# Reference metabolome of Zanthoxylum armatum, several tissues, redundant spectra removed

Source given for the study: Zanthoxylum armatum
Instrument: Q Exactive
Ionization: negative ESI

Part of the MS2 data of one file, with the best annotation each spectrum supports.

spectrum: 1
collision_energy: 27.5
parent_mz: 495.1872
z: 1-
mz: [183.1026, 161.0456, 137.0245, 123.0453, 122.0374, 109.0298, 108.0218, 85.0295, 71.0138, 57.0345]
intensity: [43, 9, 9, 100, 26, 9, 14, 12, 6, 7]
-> C24H31O11-; most likely C24H32O11 as [M-H]-. No structure assigned.
Annotated peaks: 57.0345 C3H5O- | 71.0138 C3H3O2- | 85.0295 C4H5O2- | 108.0218 C6H4O2-• | 109.0298 C6H5O2- | 122.0374 C7H6O2-• | 123.0453 C7H7O2- | 137.0245 C7H5O3- | 161.0456 C6H9O5- | 183.1026 C10H15O3-

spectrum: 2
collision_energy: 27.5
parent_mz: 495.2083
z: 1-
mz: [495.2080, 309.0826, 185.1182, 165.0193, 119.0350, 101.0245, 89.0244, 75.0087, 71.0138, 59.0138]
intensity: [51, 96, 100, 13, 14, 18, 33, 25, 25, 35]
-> Ion formula probably C21H35O13-.
Annotated peaks: 59.0138 C2H3O2- | 71.0138 C3H3O2- | 75.0087 C2H3O3- | 89.0244 C3H5O3- | 101.0245 C4H5O3- | 119.0350 C4H7O4- | 165.0193 C8H5O4- | 185.1182 C10H17O3- | 309.0826 C11H17O10- | 495.2080 precursor

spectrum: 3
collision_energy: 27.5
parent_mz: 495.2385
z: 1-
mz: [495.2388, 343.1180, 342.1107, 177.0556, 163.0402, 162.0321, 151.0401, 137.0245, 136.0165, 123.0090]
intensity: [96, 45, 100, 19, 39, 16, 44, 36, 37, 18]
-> C29H35O7-; most likely C29H36O7 as [M-H]-. No structure assigned. Likely class: Furanoid lignans.
Annotated peaks: 136.0165 C7H4O3-• | 137.0245 C7H5O3- | 151.0401 C8H7O3- | 162.0321 C9H6O3-• | 163.0402 C9H7O3- | 177.0556 C10H9O3- | 342.1107 C19H18O6-• | 495.2388 precursor

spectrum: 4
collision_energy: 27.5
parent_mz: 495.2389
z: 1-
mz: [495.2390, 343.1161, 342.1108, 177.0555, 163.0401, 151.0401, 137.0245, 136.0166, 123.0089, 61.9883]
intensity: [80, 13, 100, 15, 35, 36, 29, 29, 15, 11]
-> Ion formula C29H35O7-; adduct and structure open. Likely class: Furanoid lignans.
Annotated peaks: 136.0166 C7H4O3-• | 137.0245 C7H5O3- | 151.0401 C8H7O3- | 163.0401 C9H7O3- | 177.0555 C10H9O3- | 342.1108 C19H18O6-• | 495.2390 precursor

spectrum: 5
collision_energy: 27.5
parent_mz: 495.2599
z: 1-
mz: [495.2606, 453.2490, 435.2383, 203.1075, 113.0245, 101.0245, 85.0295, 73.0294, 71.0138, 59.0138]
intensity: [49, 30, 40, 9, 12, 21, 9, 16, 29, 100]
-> Ion formula C26H39O9-; adduct and structure open. Likely class: Prenol lipids.
Annotated peaks: 59.0138 C2H3O2- | 71.0138 C3H3O2- | 73.0294 C3H5O2- | 85.0295 C4H5O2- | 101.0245 C4H5O3- | 113.0245 C5H5O3- | 203.1075 C13H15O2- | 453.2490 C24H37O8- (C2H2O lost) | 495.2606 precursor

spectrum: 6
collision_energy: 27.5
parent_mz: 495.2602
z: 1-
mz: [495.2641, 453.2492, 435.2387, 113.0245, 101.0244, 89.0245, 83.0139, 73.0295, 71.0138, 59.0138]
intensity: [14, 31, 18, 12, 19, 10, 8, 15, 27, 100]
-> Ion formula C26H39O9-; adduct and structure open. Likely class: Prenol lipids.
Annotated peaks: 59.0138 C2H3O2- | 71.0138 C3H3O2- | 73.0295 C3H5O2- | 83.0139 C4H3O2- | 89.0245 C3H5O3- | 101.0244 C4H5O3- | 113.0245 C5H5O3- | 435.2387 C24H35O7- (C2H4O2 lost) | 453.2492 C24H37O8- (C2H2O lost) | 495.2641 precursor

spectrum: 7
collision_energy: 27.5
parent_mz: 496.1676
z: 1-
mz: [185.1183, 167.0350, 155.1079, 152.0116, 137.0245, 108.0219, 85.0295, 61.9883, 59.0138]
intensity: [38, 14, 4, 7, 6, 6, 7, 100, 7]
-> Level 4: C19H30NO14-.
Annotated peaks: 59.0138 C2H3O2- | 85.0295 C4H5O2- | 137.0245 C7H5O3- | 155.1079 C9H15O2- | 167.0350 C8H7O4- | 185.1183 C10H17O3-

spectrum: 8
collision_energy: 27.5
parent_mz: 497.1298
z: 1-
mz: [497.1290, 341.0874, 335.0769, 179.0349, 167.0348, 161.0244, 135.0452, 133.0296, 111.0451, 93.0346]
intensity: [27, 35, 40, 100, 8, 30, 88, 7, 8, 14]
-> C22H25O13-; most likely C22H26O13 as [M-H]-. No structure assigned.
Annotated peaks: 93.0346 C6H5O- | 111.0451 C6H7O2- | 133.0296 C8H5O2- | 135.0452 C8H7O2- | 161.0244 C9H5O3- | 167.0348 C8H7O4- | 179.0349 C9H7O4- | 497.1290 precursor

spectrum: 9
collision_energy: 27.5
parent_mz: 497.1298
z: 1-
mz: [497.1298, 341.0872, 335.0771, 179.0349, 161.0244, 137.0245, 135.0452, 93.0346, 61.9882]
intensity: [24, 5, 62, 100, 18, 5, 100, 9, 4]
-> C22H25O13-; most likely C22H26O13 as [M-H]-. No structure assigned.
Annotated peaks: 93.0346 C6H5O- | 135.0452 C8H7O2- | 137.0245 C7H5O3- | 161.0244 C9H5O3- | 179.0349 C9H7O4- | 335.0771 C16H15O8- | 497.1298 precursor

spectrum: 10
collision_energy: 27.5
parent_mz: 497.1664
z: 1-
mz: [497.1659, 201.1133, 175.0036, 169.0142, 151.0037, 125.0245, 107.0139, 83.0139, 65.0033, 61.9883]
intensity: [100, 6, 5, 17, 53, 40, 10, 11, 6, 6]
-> Ion formula C23H29O12-; adduct and structure open.
Annotated peaks: 65.0033 C4HO- | 83.0139 C4H3O2- | 125.0245 C6H5O3- | 169.0142 C7H5O5- | 201.1133 C10H17O4- | 497.1659 precursor

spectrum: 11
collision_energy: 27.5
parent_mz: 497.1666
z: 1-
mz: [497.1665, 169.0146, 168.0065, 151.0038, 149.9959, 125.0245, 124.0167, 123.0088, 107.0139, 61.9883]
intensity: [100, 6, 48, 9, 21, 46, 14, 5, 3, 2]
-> Tentative: cypellocarpin A (C23H30O12, [M-H]-), CC(C)(O)C1CC=C(C(=O)OCC2OC(Oc3cc(C(=O)O)cc(O)c3O)C(O)C(O)C2O)CC1, or a close isomer. Compound class: Tannins.
Annotated peaks: 124.0167 C6H4O3-• | 125.0245 C6H5O3- | 168.0065 C7H4O5-• | 169.0146 C7H5O5- | 497.1665 precursor

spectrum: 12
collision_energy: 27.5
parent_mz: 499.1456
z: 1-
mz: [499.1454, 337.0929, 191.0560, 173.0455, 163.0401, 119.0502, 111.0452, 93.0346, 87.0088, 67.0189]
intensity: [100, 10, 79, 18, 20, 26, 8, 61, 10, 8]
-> C22H27O13-; most likely C22H28O13 as [M-H]-. No structure assigned.
Annotated peaks: 67.0189 C4H3O- | 87.0088 C3H3O3- | 93.0346 C6H5O- | 111.0452 C6H7O2- | 119.0502 C8H7O- | 163.0401 C9H7O3- | 173.0455 C7H9O5- | 191.0560 C7H11O6- | 337.0929 C16H17O8- | 499.1454 precursor

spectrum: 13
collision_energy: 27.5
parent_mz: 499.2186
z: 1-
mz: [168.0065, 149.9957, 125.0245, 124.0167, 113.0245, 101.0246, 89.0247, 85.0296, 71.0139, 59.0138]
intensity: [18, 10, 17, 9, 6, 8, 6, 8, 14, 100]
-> Ion formula probably C24H35O11-.
Annotated peaks: 59.0138 C2H3O2- | 71.0139 C3H3O2- | 85.0296 C4H5O2- | 89.0247 C3H5O3- | 101.0246 C4H5O3- | 113.0245 C5H5O3- | 125.0245 C6H5O3- | 168.0065 C7H4O5-•

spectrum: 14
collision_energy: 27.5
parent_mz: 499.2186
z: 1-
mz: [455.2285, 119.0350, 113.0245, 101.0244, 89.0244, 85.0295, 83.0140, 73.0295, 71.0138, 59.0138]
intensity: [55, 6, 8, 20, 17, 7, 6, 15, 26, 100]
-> C24H35O11-; most likely C24H36O11 as [M-H]-. No structure assigned. Likely class: Prenol lipids.
Annotated peaks: 59.0138 C2H3O2- | 71.0138 C3H3O2- | 73.0295 C3H5O2- | 83.0140 C4H3O2- | 85.0295 C4H5O2- | 89.0244 C3H5O3- | 101.0244 C4H5O3- | 113.0245 C5H5O3- | 119.0350 C4H7O4- | 455.2285 C23H35O9- (CO2 lost)

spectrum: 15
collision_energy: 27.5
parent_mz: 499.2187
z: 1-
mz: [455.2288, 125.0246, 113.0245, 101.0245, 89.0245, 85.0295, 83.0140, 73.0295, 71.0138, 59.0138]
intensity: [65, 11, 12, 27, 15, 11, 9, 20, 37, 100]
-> Level 3: related to the [M-H]- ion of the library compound, CC(C=CC1(O)C2(C)COC1(C)CC(OC1OC(CO)C(O)C(O)C1O)C2)=CC(=O)O, with +C3H4O (+56.0262 Da). (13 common, 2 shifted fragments) That gives C24H36O11 ([M-H]-). The link is tentative.
Annotated peaks: 59.0138 C2H3O2- | 71.0138 C3H3O2- | 73.0295 C3H5O2- | 83.0140 C4H3O2- | 85.0295 C4H5O2- | 89.0245 C3H5O3- | 101.0245 C4H5O3- | 113.0245 C5H5O3- | 125.0246 C6H5O3-

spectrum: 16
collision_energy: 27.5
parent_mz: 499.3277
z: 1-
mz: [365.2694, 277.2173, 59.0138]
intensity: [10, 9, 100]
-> Ion formula probably C27H47O8-.
Annotated peaks: 59.0138 C2H3O2- | 277.2173 C18H29O2- | 365.2694 C22H37O4-

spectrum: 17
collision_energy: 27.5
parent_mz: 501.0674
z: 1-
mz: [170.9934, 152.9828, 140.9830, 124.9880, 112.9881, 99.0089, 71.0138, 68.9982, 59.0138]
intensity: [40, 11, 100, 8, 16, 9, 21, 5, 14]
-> Formula only (level 4): C23H18O13, [M-H]-.
Annotated peaks: 59.0138 C2H3O2- | 68.9982 C3HO2- | 71.0138 C3H3O2- | 99.0089 C4H3O3- | 112.9881 C4HO4-

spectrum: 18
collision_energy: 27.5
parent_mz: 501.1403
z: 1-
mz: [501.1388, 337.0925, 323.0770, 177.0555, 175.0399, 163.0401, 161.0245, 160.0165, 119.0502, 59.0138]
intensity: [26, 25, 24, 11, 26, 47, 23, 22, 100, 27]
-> Ion formula C25H25O11-; adduct and structure open.
Annotated peaks: 59.0138 C2H3O2- | 119.0502 C8H7O- | 161.0245 C9H5O3- | 163.0401 C9H7O3- | 175.0399 C10H7O3- | 177.0555 C10H9O3- | 323.0770 C15H15O8- | 501.1388 precursor

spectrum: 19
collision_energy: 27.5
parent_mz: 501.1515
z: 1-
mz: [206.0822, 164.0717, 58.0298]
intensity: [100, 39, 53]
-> Ion formula C24H25N2O10-; adduct and structure open.
Annotated peaks: 58.0298 C2H4NO- | 164.0717 C9H10NO2- | 206.0822 C11H12NO3-
Candidates for C12H13NO5 [2M-H]-, with the chance of each: 0.30 n-carboxyacetyl-d-phenylalanine, O=C(O)CC(=O)NC(Cc1ccccc1)C(=O)O | 0.04 2-acetamido-2-benzylpropanedioic acid, CC(=O)NC(Cc1ccccc1)(C(=O)O)C(=O)O | 0.66 not listed

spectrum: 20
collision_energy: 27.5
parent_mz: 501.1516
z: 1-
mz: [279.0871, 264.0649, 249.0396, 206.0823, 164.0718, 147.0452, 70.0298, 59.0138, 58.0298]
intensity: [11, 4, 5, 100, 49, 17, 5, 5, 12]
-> Ion formula C24H25N2O10-; adduct and structure open.
Annotated peaks: 58.0298 C2H4NO- | 59.0138 C2H3O2- | 70.0298 C3H4NO- | 147.0452 C9H7O2- | 164.0718 C9H10NO2- | 206.0823 C11H12NO3-
Candidates for C12H13NO5 [2M-H]-, with the chance of each: 0.30 n-carboxyacetyl-d-phenylalanine, O=C(O)CC(=O)NC(Cc1ccccc1)C(=O)O | 0.04 2-acetamido-2-benzylpropanedioic acid, CC(=O)NC(Cc1ccccc1)(C(=O)O)C(=O)O | 0.66 not listed

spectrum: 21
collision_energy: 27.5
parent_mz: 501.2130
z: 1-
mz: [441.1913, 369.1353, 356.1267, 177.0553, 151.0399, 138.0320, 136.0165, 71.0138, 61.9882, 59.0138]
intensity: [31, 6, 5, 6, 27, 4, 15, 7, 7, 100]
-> Ion formula C27H33O9-; adduct and structure open.
Annotated peaks: 59.0138 C2H3O2- | 71.0138 C3H3O2- | 136.0165 C7H4O3-• | 151.0399 C8H7O3- | 177.0553 C10H9O3- | 369.1353 C21H21O6-

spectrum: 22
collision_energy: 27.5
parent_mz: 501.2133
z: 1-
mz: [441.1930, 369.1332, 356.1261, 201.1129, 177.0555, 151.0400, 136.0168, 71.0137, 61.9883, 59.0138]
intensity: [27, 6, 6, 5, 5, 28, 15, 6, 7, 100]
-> Ion formula C27H33O9-; adduct and structure open.
Annotated peaks: 59.0138 C2H3O2- | 71.0137 C3H3O2- | 136.0168 C7H4O3-• | 151.0400 C8H7O3- | 177.0555 C10H9O3- | 201.1129 C10H17O4- | 441.1930 C25H29O7- (C2H4O2 lost)

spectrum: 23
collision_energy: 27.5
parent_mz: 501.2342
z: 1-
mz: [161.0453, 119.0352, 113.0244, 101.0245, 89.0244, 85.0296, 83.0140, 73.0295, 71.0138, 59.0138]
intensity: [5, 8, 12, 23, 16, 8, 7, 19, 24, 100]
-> C24H37O11-; most likely C24H38O11 as [M-H]-. No structure assigned. Likely class: Prenol lipids.
Annotated peaks: 59.0138 C2H3O2- | 71.0138 C3H3O2- | 73.0295 C3H5O2- | 83.0140 C4H3O2- | 85.0296 C4H5O2- | 89.0244 C3H5O3- | 101.0245 C4H5O3- | 113.0244 C5H5O3- | 119.0352 C4H7O4- | 161.0453 C6H9O5-

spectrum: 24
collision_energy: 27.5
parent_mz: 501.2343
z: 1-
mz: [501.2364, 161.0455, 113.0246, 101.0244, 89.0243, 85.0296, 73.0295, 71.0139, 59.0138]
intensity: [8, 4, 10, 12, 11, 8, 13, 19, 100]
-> C24H37O11-; most likely C24H38O11 as [M-H]-. No structure assigned. Likely class: Prenol lipids.
Annotated peaks: 59.0138 C2H3O2- | 71.0139 C3H3O2- | 73.0295 C3H5O2- | 85.0296 C4H5O2- | 89.0243 C3H5O3- | 101.0244 C4H5O3- | 113.0246 C5H5O3- | 161.0455 C6H9O5- | 501.2364 precursor

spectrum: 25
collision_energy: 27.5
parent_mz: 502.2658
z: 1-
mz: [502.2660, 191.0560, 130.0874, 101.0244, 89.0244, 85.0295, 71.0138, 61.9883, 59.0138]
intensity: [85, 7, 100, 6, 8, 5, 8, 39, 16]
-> Ion formula C24H40NO10-; adduct and structure open.
Annotated peaks: 59.0138 C2H3O2- | 71.0138 C3H3O2- | 85.0295 C4H5O2- | 89.0244 C3H5O3- | 101.0244 C4H5O3- | 130.0874 C6H12NO2- | 191.0560 C7H11O6- | 502.2660 precursor

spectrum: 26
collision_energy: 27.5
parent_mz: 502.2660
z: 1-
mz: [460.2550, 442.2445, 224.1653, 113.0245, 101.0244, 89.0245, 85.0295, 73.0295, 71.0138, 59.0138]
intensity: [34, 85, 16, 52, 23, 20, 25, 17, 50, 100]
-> Ion formula C24H40NO10-; adduct and structure open.
Annotated peaks: 59.0138 C2H3O2- | 71.0138 C3H3O2- | 73.0295 C3H5O2- | 85.0295 C4H5O2- | 89.0245 C3H5O3- | 101.0244 C4H5O3- | 113.0245 C5H5O3- | 224.1653 C13H22NO2- | 442.2445 C22H36NO8- (C2H4O2 lost) | 460.2550 C22H38NO9- (C2H2O lost)

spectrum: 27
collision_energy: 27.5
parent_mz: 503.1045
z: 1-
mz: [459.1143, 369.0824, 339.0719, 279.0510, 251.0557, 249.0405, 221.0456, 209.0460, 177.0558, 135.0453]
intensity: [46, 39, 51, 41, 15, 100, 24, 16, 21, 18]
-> C20H23O15-; most likely C20H24O15 as [M-H]-. No structure assigned.
Annotated peaks: 135.0453 C8H7O2- | 177.0558 C10H9O3- | 209.0460 C10H9O5- | 221.0456 C11H9O5- | 249.0405 C12H9O6- | 279.0510 C13H11O7- | 339.0719 C15H15O9- | 369.0824 C16H17O10- | 459.1143 C19H23O13- (CO2 lost)

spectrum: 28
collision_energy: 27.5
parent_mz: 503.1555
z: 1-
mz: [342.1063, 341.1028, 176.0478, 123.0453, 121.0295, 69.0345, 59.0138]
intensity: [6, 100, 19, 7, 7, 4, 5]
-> C25H27O11-; most likely C25H28O11 as [M-H]-. No structure assigned.
Annotated peaks: 59.0138 C2H3O2- | 69.0345 C4H5O- | 121.0295 C7H5O2- | 123.0453 C7H7O2- | 176.0478 C10H8O3-• | 341.1028 C19H17O6-

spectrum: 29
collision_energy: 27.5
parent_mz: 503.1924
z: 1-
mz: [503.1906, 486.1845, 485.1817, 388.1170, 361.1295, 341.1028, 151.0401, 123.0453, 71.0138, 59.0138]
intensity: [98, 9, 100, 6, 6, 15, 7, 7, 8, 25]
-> C26H31O10-; most likely C26H32O10 as [M-H]-. No structure assigned.
Annotated peaks: 59.0138 C2H3O2- | 71.0138 C3H3O2- | 123.0453 C7H7O2- | 151.0401 C8H7O3- | 341.1028 C19H17O6- | 361.1295 C19H21O7- | 485.1817 C26H29O9- (H2O lost) | 503.1906 precursor

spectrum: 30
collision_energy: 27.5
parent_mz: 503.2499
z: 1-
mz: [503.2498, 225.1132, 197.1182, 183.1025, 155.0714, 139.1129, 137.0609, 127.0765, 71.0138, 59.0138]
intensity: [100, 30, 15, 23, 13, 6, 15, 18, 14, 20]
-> Ion formula probably C24H39O11-.
Annotated peaks: 59.0138 C2H3O2- | 71.0138 C3H3O2- | 127.0765 C7H11O2- | 137.0609 C8H9O2- | 139.1129 C9H15O- | 155.0714 C8H11O3- | 183.1025 C10H15O3- | 197.1182 C11H17O3- | 225.1132 C12H17O4- | 503.2498 precursor

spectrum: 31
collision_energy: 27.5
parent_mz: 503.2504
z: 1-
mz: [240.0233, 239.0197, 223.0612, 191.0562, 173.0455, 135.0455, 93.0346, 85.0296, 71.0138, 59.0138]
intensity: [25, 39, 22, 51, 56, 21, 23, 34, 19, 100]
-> Ion formula probably C24H39O11-.
Annotated peaks: 59.0138 C2H3O2- | 71.0138 C3H3O2- | 85.0296 C4H5O2- | 93.0346 C6H5O- | 135.0455 C8H7O2- | 173.0455 C7H9O5- | 191.0562 C7H11O6- | 223.0612 C11H11O5- | 239.0197 C10H7O7-

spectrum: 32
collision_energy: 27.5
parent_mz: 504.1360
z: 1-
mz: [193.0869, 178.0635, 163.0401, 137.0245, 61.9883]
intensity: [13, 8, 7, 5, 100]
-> Level 4: C20H26NO14-.
Annotated peaks: 137.0245 C7H5O3- | 163.0401 C9H7O3- | 193.0869 C11H13O3-

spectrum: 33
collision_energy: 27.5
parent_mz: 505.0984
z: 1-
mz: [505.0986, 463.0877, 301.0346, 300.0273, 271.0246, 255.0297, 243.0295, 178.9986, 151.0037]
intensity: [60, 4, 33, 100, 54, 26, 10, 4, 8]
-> Quercetin-3-O-glucosyl-6''-acetate, C23H22O13, [M-H]-, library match (level 2). SMILES CC(=O)OCC1OC(Oc2c(-c3ccc(O)c(O)c3)oc3cc(O)cc(O)c3c2=O)C(O)C(O)C1O Stereochemistry is not determined. (Flavonoids).
Annotated peaks: 243.0295 C13H7O5- | 300.0273 C15H8O7-• | 505.0986 precursor

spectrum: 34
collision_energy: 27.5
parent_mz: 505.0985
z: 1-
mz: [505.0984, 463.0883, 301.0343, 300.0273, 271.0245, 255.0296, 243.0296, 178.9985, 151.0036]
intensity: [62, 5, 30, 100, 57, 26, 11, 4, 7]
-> [M-H]- of Quercetin-3-O-glucosyl-6''-acetate (C23H22O13); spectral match. c1(OC2OC(COC(C)=O)C(O)C(O)C2O)c(-c2ccc(O)c(O)c2)oc2cc(O)cc(O)c2c1=O No standard was run, so an isomer is possible. (Phenylpropanoids and polyketides / Flavonoids).
Annotated peaks: 243.0296 C13H7O5- | 300.0273 C15H8O7-• | 505.0984 precursor

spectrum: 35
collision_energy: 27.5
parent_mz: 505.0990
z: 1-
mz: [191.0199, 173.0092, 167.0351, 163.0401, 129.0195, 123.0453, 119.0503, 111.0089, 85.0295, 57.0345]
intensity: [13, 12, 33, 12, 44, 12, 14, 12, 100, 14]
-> C23H21O13-; most likely C23H22O13 as [M-H]-. No structure assigned.
Annotated peaks: 57.0345 C3H5O- | 85.0295 C4H5O2- | 111.0089 C5H3O3- | 119.0503 C8H7O- | 123.0453 C7H7O2- | 129.0195 C5H5O4- | 163.0401 C9H7O3- | 167.0351 C8H7O4- | 173.0092 C6H5O6- | 191.0199 C6H7O7-

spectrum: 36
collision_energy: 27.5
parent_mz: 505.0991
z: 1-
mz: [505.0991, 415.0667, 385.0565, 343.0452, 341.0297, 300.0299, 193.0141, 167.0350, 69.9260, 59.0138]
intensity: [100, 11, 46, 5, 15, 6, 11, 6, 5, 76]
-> C23H21O13-; most likely C23H22O13 as [M-H]-. No structure assigned.
Annotated peaks: 59.0138 C2H3O2- | 167.0350 C8H7O4- | 193.0141 C9H5O5- | 385.0565 C19H13O9- | 415.0667 C20H15O10- (C3H6O3 lost) | 505.0991 precursor

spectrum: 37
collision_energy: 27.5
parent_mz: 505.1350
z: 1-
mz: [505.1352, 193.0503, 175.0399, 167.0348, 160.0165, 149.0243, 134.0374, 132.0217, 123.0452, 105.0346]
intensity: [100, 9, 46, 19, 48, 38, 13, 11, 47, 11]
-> C24H25O12-; most likely C24H26O12 as [M-H]-. No structure assigned.
Annotated peaks: 105.0346 C7H5O- | 123.0452 C7H7O2- | 134.0374 C8H6O2-• | 149.0243 C8H5O3- | 167.0348 C8H7O4- | 175.0399 C10H7O3- | 193.0503 C10H9O4- | 505.1352 precursor

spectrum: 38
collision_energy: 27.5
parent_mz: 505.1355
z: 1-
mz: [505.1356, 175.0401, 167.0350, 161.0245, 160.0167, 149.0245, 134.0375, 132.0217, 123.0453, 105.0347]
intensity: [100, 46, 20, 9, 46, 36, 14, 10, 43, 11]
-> C24H25O12-; most likely C24H26O12 as [M-H]-. No structure assigned.
Annotated peaks: 105.0347 C7H5O- | 123.0453 C7H7O2- | 134.0375 C8H6O2-• | 149.0245 C8H5O3- | 161.0245 C9H5O3- | 167.0350 C8H7O4- | 175.0401 C10H7O3- | 505.1356 precursor
